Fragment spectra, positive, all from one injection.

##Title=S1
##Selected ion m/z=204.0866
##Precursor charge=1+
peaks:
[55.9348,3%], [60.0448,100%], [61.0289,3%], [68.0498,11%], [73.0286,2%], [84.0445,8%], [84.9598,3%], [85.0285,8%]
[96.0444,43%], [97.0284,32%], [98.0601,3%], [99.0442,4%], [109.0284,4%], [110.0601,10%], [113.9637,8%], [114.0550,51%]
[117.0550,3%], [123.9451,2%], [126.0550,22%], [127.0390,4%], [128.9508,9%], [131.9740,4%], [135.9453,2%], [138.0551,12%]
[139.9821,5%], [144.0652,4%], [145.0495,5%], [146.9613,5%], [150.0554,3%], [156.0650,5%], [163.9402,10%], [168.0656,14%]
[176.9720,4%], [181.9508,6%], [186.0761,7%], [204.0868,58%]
Ion formula C8H14NO5+; adduct and structure open. Estimated probability 0.99. Retention 10.6 min.
Candidates, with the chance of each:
CC(=O)NC1C(O)C(O)OC(CO)C1O as [M+H-H2O]+, p=7%
CC(=O)NC1C(O)C2COC(O2)C1O as [M+H]+, p=6%
other, p=87%

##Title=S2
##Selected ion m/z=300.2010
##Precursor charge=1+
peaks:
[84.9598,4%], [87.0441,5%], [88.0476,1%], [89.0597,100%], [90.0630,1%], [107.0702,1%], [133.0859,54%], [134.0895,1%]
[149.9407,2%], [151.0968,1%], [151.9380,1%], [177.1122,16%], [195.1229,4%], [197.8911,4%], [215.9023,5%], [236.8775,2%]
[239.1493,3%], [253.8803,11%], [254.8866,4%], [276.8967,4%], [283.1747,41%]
[M+NH4]+ of C12H26O7: Hexaethylene glycol, OCCOCCOCCOCCOCCOCCO. Likely class: Organooxygen compounds. Estimated probability 0.93. Retention 10.6 min.
Candidates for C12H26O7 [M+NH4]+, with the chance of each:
Hexaethylene glycol, OCCOCCOCCOCCOCCOCCO, p=93%
other, p=7%

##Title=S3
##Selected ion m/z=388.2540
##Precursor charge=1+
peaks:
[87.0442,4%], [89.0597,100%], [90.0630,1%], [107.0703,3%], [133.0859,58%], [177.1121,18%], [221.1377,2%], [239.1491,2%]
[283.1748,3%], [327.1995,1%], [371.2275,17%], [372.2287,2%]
[M+NH4]+ of C16H34O9: Octaethylene glycol, OCCOCCOCCOCCOCCOCCOCCOCCO. Likely class: Organooxygen compounds. Estimated probability 0.91. Retention 10.6 min.
Candidates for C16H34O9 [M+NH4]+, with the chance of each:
Octaethylene glycol, OCCOCCOCCOCCOCCOCCOCCOCCO, p=91%
other, p=9%

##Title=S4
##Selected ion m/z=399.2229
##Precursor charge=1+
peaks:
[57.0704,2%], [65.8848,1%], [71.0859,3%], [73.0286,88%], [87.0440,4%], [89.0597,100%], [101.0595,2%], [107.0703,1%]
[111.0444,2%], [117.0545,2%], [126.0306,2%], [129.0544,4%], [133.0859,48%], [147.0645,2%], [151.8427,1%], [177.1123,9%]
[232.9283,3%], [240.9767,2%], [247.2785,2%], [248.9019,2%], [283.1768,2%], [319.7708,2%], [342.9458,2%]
Fragments: 177.1123 C8H17O4+, 89.0597 C4H9O2+, 73.0286 C3H5O2+. Likely formula C17H34O10 ([M+H]+, ion C17H35O10+). Estimated probability 0.93. Retention 10.6 min.
Candidates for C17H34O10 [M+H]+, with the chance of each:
O=COCCOCCOCCOCCOCCOCCOCCOCCO (in silico), p=17%
O=C(O)CCOCCOCCOCCOCCOCCOCCOCCO, p=15%
other, p=68%

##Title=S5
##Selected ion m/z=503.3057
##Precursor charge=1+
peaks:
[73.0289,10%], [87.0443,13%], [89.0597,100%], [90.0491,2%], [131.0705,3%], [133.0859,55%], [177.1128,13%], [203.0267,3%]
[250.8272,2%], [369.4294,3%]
Main product ions: 177.1128 C8H17O4+, 131.0705 C6H11O3+, 89.0597 C4H9O2+, 87.0443 C4H7O2+. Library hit: undecaethylene glycol; C22H46O12; [M+H]+; O(CCO)CCOCCOCCOCCOCCOCCOCCOCCOCCOCCO. Class: Organooxygen compounds. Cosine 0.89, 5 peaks. Retention 10.6 min.

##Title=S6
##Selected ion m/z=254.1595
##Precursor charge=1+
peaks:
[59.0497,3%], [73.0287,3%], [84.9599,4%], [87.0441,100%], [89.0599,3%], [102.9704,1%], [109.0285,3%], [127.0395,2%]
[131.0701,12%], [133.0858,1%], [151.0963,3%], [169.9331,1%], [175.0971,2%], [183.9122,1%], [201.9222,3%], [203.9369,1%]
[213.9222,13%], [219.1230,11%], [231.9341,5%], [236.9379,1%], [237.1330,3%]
Assigned ions: 131.0701 C6H11O3+, 87.0441 C4H7O2+. Likely formula C10H20O6 ([M+NH4]+, ion C10H24NO6+). Estimated probability 0.99. Retention 10.6 min.
Candidates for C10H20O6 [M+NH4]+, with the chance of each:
O=CCOCCOCCOCCOCCO, p=15%
2-[2-[2-(2-hydroxyethoxy)ethoxy]ethoxy]ethyl acetate, CC(=O)OCCOCCOCCOCCO (in silico), p=3%
other, p=82%

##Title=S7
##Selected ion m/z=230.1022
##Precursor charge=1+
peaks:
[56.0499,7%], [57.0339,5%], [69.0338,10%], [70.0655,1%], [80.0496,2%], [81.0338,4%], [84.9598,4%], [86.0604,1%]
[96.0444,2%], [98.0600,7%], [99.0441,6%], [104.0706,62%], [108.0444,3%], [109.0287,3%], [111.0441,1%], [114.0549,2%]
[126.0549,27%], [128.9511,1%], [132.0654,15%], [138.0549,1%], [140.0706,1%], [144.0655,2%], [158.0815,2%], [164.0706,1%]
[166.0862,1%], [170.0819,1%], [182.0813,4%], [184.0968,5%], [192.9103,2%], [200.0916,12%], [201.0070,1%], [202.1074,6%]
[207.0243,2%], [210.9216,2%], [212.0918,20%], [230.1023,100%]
Ion formula C10H16NO5+; adduct and structure open. Estimated probability 0.99. Retention 10.6 min.

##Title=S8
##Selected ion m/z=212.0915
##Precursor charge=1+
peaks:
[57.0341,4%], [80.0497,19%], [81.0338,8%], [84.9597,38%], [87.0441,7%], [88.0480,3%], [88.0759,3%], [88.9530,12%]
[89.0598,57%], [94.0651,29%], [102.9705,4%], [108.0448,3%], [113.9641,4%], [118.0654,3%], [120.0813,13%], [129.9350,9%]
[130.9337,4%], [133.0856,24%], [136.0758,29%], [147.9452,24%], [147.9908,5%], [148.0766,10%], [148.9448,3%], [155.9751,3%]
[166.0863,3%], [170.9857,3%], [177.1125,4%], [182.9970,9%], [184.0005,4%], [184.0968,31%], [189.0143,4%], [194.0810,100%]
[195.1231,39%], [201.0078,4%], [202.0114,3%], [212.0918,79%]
Ion formula C10H14NO4+; adduct and structure open. Estimated probability 0.94. Retention 10.6 min.
Candidates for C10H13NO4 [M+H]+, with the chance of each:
4-[2-formyl-5-(hydroxymethyl)pyrrol-1-yl]butanoic acid, O=Cc1ccc(CO)n1CCCC(=O)O, p=11%
Makomotine D, COC(=O)C(C)n1c(C=O)ccc1CO, p=5%
2-(hydroxymethyl)-5-pyridin-4-yloxolane-3,4-diol, OCC1OC(c2ccncc2)C(O)C1O, p=4%
2-[2-formyl-5-(hydroxymethyl)pyrrol-1-yl]butanoic acid, CCC(C(=O)O)n1c(C=O)ccc1CO, p=3%
other, p=77%

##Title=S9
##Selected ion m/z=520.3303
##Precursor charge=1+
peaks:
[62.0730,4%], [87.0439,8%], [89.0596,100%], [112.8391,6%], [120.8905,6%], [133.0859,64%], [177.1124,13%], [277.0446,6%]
[M+NH4]+ of C22H46O12: undecaethylene glycol, OCCOCCOCCOCCOCCOCCOCCOCCOCCOCCOCCO. Likely class: Organooxygen compounds. Estimated probability 0.95. Retention 10.7 min.
Candidates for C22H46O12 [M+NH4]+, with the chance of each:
undecaethylene glycol, OCCOCCOCCOCCOCCOCCOCCOCCOCCOCCOCCO, p=95%
other, p=5%

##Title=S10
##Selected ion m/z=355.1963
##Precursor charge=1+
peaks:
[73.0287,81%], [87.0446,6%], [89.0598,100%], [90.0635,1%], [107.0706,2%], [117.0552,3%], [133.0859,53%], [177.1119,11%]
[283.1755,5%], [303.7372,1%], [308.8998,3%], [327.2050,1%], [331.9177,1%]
Likely formula C15H30O9 ([M+H]+, ion C15H31O9+). Likely class: Carboxylic acids and derivatives. Estimated probability 0.98. Retention 10.7 min.
Candidates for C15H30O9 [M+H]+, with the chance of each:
O=COCCOCCOCCOCCOCCOCCOCCO (in silico), p=22%
other, p=78%

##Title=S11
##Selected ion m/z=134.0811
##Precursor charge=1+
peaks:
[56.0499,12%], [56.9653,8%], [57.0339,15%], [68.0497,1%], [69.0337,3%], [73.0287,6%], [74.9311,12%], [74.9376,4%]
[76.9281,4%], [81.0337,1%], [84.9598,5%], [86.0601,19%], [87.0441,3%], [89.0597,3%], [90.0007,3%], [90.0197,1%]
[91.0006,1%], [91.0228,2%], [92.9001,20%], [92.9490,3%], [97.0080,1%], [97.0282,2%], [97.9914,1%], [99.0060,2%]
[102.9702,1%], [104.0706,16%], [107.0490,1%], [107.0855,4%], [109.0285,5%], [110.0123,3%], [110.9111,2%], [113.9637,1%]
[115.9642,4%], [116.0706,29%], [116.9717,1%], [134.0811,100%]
Ion formula C5H12NO3+; adduct and structure open. Estimated probability 1.00. Retention 10.7 min.
Candidates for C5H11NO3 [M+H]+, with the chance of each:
2,4-bis(hydroxymethyl)azetidin-3-ol, OCC1NC(CO)C1O, p=15%
other, p=85%

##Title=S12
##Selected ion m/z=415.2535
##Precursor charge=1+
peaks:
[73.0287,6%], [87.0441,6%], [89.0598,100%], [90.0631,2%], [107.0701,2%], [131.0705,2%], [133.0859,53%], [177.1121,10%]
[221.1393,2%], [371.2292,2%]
Fragment formulas: 371.2292 C16H35O9+, 177.1121 C8H17O4+, 131.0705 C6H11O3+, 107.0701 C4H11O3+, 89.0598 C4H9O2+, 87.0441 C4H7O2+. [M+H]+ of C18H38O10. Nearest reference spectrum Nonaethylene glycol, OCCOCCOCCOCCOCCOCCOCCOCCOCCO; the fit is partial, so an isomer is as likely. Class: Organic oxygen compounds / Organooxygen compounds. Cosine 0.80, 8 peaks. Retention 10.7 min.

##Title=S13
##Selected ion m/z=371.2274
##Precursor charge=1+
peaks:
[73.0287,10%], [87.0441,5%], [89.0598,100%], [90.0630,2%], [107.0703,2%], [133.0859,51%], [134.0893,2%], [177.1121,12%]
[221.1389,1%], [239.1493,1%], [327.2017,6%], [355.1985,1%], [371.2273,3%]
Fragments: 327.2017 C14H31O8+, 177.1121 C8H17O4+, 89.0598 C4H9O2+, 73.0287 C3H5O2+. Octaethylene glycol, OCCOCCOCCOCCOCCOCCOCCOCCO or a close isomer (C16H34O9, [M+H]+). Likely class: Organooxygen compounds. Estimated probability 0.93. Retention 10.7 min.
Candidates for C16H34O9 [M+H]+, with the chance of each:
Octaethylene glycol, OCCOCCOCCOCCOCCOCCOCCOCCO, p=46%
other, p=54%

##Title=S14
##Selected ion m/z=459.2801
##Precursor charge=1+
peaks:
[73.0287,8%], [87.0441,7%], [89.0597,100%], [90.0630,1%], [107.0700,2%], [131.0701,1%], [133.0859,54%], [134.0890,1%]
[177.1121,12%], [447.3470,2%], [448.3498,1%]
[M+H]+ of C20H42O11: decaethylene glycol, OCCOCCOCCOCCOCCOCCOCCOCCOCCOCCO. Likely class: Organooxygen compounds. Estimated probability 0.92. Retention 10.7 min.
Candidates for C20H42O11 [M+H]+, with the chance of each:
decaethylene glycol, OCCOCCOCCOCCOCCOCCOCCOCCOCCOCCO, p=92%
other, p=8%

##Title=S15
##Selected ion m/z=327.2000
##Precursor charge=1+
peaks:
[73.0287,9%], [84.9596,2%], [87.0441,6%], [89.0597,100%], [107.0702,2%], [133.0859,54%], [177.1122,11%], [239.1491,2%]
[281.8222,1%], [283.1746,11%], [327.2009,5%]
[M+H]+ of C14H30O8: heptaethylene glycol, OCCOCCOCCOCCOCCOCCOCCO. Likely class: Organooxygen compounds. Estimated probability 0.99. Retention 10.7 min.
Candidates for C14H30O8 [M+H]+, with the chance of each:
heptaethylene glycol, OCCOCCOCCOCCOCCOCCOCCO, p=99%
other, p=1%

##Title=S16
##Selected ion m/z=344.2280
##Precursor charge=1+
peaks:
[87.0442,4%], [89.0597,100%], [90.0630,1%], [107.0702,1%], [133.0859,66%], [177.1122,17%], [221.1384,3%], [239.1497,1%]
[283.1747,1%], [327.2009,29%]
[M+NH4]+ of C14H30O8: heptaethylene glycol, OCCOCCOCCOCCOCCOCCOCCO. Likely class: Organooxygen compounds. Estimated probability 0.96. Retention 10.7 min.
Candidates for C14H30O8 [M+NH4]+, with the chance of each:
heptaethylene glycol, OCCOCCOCCOCCOCCOCCOCCO, p=96%
other, p=4%

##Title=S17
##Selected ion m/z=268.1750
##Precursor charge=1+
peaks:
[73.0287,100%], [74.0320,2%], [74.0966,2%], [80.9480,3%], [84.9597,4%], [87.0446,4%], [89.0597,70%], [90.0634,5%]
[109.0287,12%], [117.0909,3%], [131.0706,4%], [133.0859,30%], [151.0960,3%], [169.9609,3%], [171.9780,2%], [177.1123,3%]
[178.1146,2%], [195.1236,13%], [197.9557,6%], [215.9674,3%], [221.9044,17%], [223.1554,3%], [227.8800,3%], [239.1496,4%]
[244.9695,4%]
Likely formula C11H22O6 ([M+NH4]+, ion C11H26NO6+). Estimated probability 0.96. Retention 10.7 min.
Candidates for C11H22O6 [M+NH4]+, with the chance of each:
CCOCCOCCOCCOCCOC=O (in silico), p=10%
3-[2-[2-[2-(2-hydroxyethoxy)ethoxy]ethoxy]ethoxy]propanal, O=CCCOCCOCCOCCOCCO, p=9%
2-[2-[2-[2-(oxiran-2-ylmethoxy)ethoxy]ethoxy]ethoxy]ethanol, OCCOCCOCCOCCOCC1CO1, p=4%
other, p=77%

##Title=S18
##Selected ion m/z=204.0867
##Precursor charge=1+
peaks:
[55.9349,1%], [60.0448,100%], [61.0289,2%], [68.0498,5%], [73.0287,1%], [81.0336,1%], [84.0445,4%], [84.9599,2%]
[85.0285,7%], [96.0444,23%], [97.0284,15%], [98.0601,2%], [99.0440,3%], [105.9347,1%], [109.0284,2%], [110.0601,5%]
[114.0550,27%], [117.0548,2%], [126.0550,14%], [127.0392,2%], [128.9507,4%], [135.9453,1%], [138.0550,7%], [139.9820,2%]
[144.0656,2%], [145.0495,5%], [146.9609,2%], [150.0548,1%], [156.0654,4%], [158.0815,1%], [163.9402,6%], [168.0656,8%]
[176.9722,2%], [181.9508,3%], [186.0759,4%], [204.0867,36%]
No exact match. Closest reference: Glucosamine, NC1C(O)OC(CO)C(O)C1O ([M+H-H2O]+ 162.0761), shifted by +42.0106 (+C2H2O). Ion formula C8H14NO5+. The scaffold is a hypothesis. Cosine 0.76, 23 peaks. Retention 10.7 min.

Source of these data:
Acquired on: Q Exactive
Sample: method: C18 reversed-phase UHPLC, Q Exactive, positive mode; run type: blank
Data set: EMP 500 Metabolomics
MassIVE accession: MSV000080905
